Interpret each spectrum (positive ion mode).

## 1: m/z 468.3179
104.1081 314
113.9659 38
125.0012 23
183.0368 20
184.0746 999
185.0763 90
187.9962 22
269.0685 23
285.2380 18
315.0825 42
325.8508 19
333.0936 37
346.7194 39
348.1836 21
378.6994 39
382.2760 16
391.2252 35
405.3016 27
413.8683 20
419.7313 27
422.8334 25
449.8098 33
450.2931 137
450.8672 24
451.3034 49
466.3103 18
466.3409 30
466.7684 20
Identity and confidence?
Composition C22H47NO7P+; not identified further. Class: Glycerophospholipids. Confidence 0.91. Observed at 324 s.
Peak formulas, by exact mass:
- m/z 104.1081 C5H14NO+

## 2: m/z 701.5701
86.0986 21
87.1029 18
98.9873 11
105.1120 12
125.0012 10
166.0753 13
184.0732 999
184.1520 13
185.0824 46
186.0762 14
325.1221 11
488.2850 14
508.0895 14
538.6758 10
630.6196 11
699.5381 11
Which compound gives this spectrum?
Likely formula C39H77N2O6P ([M+H]+, ion C39H78N2O6P+). Confidence 0.98. Observed at 437 s.
Peak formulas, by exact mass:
- m/z 184.0732 C5H15NO4P+

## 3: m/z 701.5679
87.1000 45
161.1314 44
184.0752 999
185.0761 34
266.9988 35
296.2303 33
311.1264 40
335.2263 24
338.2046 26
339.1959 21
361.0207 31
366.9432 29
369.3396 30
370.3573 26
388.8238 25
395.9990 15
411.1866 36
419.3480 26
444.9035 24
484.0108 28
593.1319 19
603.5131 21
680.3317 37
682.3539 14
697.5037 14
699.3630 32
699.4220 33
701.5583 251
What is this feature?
Level 3: SM 34:2;O2 | C39H77N2O6P | [M+H]+. Sum composition; the individual chains are not resolved. Observed at 476 s.
Peak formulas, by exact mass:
- m/z 701.5583 C39H78N2O6P+ (precursor)
- m/z 161.1314 C12H17+

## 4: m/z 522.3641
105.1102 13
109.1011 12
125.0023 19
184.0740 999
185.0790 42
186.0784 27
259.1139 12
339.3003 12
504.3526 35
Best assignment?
Composition C26H53NO7P+; not identified further. Confidence 1.00. Observed at 364 s.
Peak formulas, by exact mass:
- m/z 184.0740 C5H15NO4P+

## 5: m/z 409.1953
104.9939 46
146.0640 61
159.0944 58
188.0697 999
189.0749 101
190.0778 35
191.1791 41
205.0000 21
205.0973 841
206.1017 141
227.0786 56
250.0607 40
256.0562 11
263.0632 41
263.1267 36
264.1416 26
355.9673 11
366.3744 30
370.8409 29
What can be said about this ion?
Composition C22H25N4O4+; not identified further. Confidence 0.99. Observed at 53 s.
Peak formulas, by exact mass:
- m/z 250.0607 C14H8N3O2+
- m/z 227.0786 C8H11N4O4+
- m/z 205.0973 C11H13N2O2+

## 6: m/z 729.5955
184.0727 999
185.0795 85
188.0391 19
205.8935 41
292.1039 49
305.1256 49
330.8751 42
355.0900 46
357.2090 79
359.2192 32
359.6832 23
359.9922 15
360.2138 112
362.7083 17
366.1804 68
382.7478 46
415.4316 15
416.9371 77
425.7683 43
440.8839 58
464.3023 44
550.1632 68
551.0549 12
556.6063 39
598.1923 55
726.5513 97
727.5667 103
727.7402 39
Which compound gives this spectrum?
Fragments are those of a sphingomyelin. Mass fits SM 36:2;O2, C41H81N2O6P, as [M+H]+. Observed at 487 s.
Peak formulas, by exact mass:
- m/z 305.1256 C12H22N2O5P+
- m/z 184.0727 C5H15NO4P+

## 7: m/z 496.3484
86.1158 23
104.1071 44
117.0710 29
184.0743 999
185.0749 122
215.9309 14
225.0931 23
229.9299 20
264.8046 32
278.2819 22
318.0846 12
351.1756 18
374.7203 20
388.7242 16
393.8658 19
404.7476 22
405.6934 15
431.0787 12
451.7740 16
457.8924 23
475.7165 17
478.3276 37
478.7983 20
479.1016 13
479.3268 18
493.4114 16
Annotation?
Composition C24H51NO7P+; not identified further. Confidence 0.99. Observed at 357 s.
Peak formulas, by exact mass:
- m/z 184.0743 C5H15NO4P+
- m/z 104.1071 C5H14NO+

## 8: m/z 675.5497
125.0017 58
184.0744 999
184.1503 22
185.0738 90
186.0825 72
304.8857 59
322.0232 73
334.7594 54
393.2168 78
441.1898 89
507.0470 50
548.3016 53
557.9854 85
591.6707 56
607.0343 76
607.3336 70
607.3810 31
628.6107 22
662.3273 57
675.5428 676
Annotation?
sphingomyelin; SM 32:1;O2; C37H75N2O6P; [M+H]+. Observed at 401 s.
Peak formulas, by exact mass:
- m/z 675.5428 C37H76N2O6P+ (precursor)
- m/z 393.2168 C17H34N2O6P+
- m/z 184.0744 C5H15NO4P+
- m/z 125.0017 C2H6O4P+

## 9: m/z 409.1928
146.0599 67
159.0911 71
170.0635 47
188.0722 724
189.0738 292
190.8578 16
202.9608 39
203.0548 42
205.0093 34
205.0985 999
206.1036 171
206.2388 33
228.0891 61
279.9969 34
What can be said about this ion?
Composition C22H25N4O4+; not identified further. Confidence 0.99. Observed at 55 s.
Peak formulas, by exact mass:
- m/z 205.0985 C11H13N2O2+
- m/z 188.0722 C11H10NO2+
- m/z 159.0911 C10H11N2+
- m/z 146.0599 C9H8NO+

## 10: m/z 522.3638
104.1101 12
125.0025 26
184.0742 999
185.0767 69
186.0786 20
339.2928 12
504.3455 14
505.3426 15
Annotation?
Composition C26H53NO7P+; not identified further. Confidence 1.00. Observed at 363 s.
Peak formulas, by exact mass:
- m/z 184.0742 C5H15NO4P+

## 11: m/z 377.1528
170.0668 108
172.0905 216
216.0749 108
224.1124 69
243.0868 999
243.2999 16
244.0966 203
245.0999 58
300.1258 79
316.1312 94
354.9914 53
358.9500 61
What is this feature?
[M+H]+ of C17H20N4O6: Riboflavin, Cc1cc2nc3c(=O)[nH]c(=O)nc-3n(CC(O)C(O)C(O)CO)c2cc1C. Confidence 0.91. Observed at 146 s.
Structure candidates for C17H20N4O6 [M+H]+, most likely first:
- Riboflavin, Cc1cc2nc3c(=O)[nH]c(=O)nc-3n(CC(O)C(O)C(O)CO)c2cc1C (0.91)
- other (0.09)
Peak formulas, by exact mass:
- m/z 316.1312 C16H18N3O4+ (loss of CH3NO2)
- m/z 170.0668 C4H12NO6+

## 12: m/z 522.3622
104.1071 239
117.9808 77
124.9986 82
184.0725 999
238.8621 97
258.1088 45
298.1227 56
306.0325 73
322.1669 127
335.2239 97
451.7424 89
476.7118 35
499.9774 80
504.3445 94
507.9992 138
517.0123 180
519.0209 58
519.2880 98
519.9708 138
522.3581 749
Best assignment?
Fragments are those of a lysophosphatidylcholine. Mass fits LPC 18:1, C26H52NO7P, as [M+H]+. Observed at 368 s.
Peak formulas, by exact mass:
- m/z 522.3581 C26H53NO7P+ (precursor)
- m/z 504.3445 C26H51NO6P+ (loss of H2O)
- m/z 258.1088 C8H21NO6P+
- m/z 184.0725 C5H15NO4P+
- m/z 124.9986 C2H6O4P+
- m/z 104.1071 C5H14NO+

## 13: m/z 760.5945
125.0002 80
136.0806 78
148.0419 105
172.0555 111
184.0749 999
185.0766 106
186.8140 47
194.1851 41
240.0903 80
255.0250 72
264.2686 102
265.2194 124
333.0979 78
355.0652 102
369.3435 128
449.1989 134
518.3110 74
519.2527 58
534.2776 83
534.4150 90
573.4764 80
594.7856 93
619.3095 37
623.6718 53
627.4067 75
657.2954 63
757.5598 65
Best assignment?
phosphatidylcholine; PC 34:1; C42H82NO8P; [M+H]+. Observed at 473 s.
Peak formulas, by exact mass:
- m/z 265.2194 C17H29O2+
- m/z 264.2686 C18H34N+
- m/z 240.0903 C11H14NO5+
- m/z 125.0002 C2H6O4P+

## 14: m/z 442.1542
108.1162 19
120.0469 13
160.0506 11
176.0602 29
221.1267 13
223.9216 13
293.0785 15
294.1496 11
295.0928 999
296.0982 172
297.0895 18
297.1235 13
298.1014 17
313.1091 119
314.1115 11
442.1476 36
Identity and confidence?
[M+H]+ of C19H19N7O6: folic acid, Nc1nc(=O)c2nc(CNc3ccc(C(=O)NC(CCC(=O)O)C(=O)O)cc3)cnc2[nH]1. Class: Carboxylic acids and derivatives. Confidence 1.00. Observed at 129 s.
Structure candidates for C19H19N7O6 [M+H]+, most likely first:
- folic acid, Nc1nc(=O)c2nc(CNc3ccc(C(=O)NC(CCC(=O)O)C(=O)O)cc3)cnc2[nH]1 (1.00)
- other (0.00)

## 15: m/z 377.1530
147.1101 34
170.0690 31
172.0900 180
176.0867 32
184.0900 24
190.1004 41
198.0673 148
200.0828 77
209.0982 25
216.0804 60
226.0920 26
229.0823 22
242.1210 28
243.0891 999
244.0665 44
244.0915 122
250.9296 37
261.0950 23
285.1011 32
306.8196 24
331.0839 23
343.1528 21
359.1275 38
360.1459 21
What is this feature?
[M+H]+ of C17H20N4O6: Riboflavin, Cc1cc2nc3c(=O)[nH]c(=O)nc-3n(CC(O)C(O)C(O)CO)c2cc1C. Confidence 0.92. Observed at 147 s.
Structure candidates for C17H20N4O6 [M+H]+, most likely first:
- Riboflavin, Cc1cc2nc3c(=O)[nH]c(=O)nc-3n(CC(O)C(O)C(O)CO)c2cc1C (0.92)
- other (0.08)
Peak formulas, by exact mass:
- m/z 216.0804 C16H10N+
- m/z 200.0828 C11H10N3O+
- m/z 198.0673 C11H8N3O+

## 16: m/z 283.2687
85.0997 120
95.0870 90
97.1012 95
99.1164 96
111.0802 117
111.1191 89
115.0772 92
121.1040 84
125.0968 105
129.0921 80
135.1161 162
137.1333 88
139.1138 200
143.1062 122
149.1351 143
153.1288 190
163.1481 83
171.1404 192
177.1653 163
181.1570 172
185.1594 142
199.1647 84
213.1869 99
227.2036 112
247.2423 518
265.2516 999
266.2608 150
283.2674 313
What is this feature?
Composition C18H35O2+; not identified further. Confidence 1.00. Observed at 450 s.
Peak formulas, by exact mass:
- m/z 283.2674 C18H35O2+ (precursor)
- m/z 265.2516 C18H33O+ (loss of H2O)
- m/z 247.2423 C18H31+ (loss of 2 H2O)
- m/z 227.2036 C14H27O2+ (loss of C4H8)
- m/z 213.1869 C13H25O2+ (loss of C5H10)
- m/z 171.1404 C10H19O2+
- m/z 153.1288 C10H17O+
- m/z 143.1062 C8H15O2+
- m/z 139.1138 C9H15O+
- m/z 137.1333 C10H17+
- m/z 135.1161 C10H15+
- m/z 129.0921 C7H13O2+
- m/z 125.0968 C8H13O+
- m/z 115.0772 C6H11O2+
- m/z 111.1191 C8H15+
- m/z 111.0802 C7H11O+
- m/z 99.1164 C7H15+
- m/z 97.1012 C7H13+
- m/z 95.0870 C7H11+
- m/z 85.0997 C6H13+

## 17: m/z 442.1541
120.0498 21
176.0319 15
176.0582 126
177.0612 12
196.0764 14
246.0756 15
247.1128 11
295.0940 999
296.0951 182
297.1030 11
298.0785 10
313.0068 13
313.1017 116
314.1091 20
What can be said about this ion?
[M+H]+ of C19H19N7O6: folic acid, Nc1nc(=O)c2nc(CNc3ccc(C(=O)NC(CCC(=O)O)C(=O)O)cc3)cnc2[nH]1. Class: Carboxylic acids and derivatives. Confidence 1.00. Observed at 130 s.
Structure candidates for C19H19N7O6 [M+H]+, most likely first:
- folic acid, Nc1nc(=O)c2nc(CNc3ccc(C(=O)NC(CCC(=O)O)C(=O)O)cc3)cnc2[nH]1 (1.00)
- other (0.00)
Peak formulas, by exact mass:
- m/z 176.0582 C7H6N5O+ from *Cc1cnc2[nH]c(N)nc(=O)c2n1

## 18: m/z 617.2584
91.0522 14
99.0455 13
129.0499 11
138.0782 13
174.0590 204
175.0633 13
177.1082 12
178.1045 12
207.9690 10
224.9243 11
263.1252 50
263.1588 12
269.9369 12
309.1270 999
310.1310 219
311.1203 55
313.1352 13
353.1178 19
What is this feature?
Composition C30H41N4O6S2+; not identified further. Confidence 0.96. Observed at 172 s.
Structure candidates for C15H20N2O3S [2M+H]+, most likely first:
- benzylpenilloic acid, CC1(C)SC(CNC(=O)Cc2ccccc2)NC1C(=O)O (0.30)
- other (0.70)
Peak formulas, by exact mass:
- m/z 174.0590 C7H12NO2S+

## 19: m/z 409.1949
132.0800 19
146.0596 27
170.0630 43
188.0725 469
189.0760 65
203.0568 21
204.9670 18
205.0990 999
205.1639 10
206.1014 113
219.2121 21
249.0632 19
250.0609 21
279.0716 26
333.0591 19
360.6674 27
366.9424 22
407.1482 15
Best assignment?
Composition C22H25N4O4+; not identified further. Confidence 0.99. Observed at 56 s.
Peak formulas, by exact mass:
- m/z 205.0990 C11H13N2O2+
- m/z 188.0725 C11H10NO2+

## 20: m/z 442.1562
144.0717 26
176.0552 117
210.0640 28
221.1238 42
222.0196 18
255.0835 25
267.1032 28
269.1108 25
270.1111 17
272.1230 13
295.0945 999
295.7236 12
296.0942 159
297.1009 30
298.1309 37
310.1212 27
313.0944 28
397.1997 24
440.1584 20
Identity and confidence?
[M+H]+ of C19H19N7O6: folic acid, Nc1nc(=O)c2nc(CNc3ccc(C(=O)NC(CCC(=O)O)C(=O)O)cc3)cnc2[nH]1. Confidence 0.97. Observed at 126 s.
Structure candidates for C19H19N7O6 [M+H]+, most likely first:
- folic acid, Nc1nc(=O)c2nc(CNc3ccc(C(=O)NC(CCC(=O)O)C(=O)O)cc3)cnc2[nH]1 (0.97)
- other (0.03)

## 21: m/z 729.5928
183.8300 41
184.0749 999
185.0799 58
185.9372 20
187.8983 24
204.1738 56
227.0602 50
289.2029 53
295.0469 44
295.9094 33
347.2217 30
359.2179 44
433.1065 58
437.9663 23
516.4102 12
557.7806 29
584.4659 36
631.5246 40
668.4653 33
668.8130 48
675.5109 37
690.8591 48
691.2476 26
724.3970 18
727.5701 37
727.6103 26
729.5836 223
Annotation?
Level 3: SM 36:2;O2 | C41H81N2O6P | [M+H]+. Observed at 489 s.
Peak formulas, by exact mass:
- m/z 204.1738 C14H22N+

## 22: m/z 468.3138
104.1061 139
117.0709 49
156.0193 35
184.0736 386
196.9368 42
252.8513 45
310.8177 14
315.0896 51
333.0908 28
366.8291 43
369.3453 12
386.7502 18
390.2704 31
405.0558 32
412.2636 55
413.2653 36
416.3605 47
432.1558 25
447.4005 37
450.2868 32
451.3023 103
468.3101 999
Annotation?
LPC 14:0, C22H46NO7P, [M+H]+; lysophosphatidylcholine by its class-specific fragments. Branching and the place of the chain on the backbone are not determined. Observed at 325 s.
Peak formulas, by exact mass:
- m/z 468.3101 C22H47NO7P+ (precursor)
- m/z 413.2653 C19H42O7P+ (loss of C3H5N)
- m/z 184.0736 C5H15NO4P+
- m/z 117.0709 C9H9+
- m/z 104.1061 C5H14NO+

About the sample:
Organism: Homo sapiens
Mass spectrometer: maXis
Preparation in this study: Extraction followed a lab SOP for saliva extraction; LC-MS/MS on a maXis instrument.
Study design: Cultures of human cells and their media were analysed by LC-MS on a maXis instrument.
Material: cell culture
Method: maXis
Title: Human cell cultures
Repository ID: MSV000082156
